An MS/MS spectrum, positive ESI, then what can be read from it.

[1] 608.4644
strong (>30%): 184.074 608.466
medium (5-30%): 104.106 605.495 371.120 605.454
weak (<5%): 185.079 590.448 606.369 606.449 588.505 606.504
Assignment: Level 3: LPC 24:0 | C32H66NO7P | [M+H]+. The spectrum gives chain length, not branching or attachment site. RT = 11.5 min.
Peak assignments: 104.106 C5H14NO+; 608.466 C32H67NO7P+ precursor

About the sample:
Species: Mus musculus
Mass spectrometer: maXis
Preparation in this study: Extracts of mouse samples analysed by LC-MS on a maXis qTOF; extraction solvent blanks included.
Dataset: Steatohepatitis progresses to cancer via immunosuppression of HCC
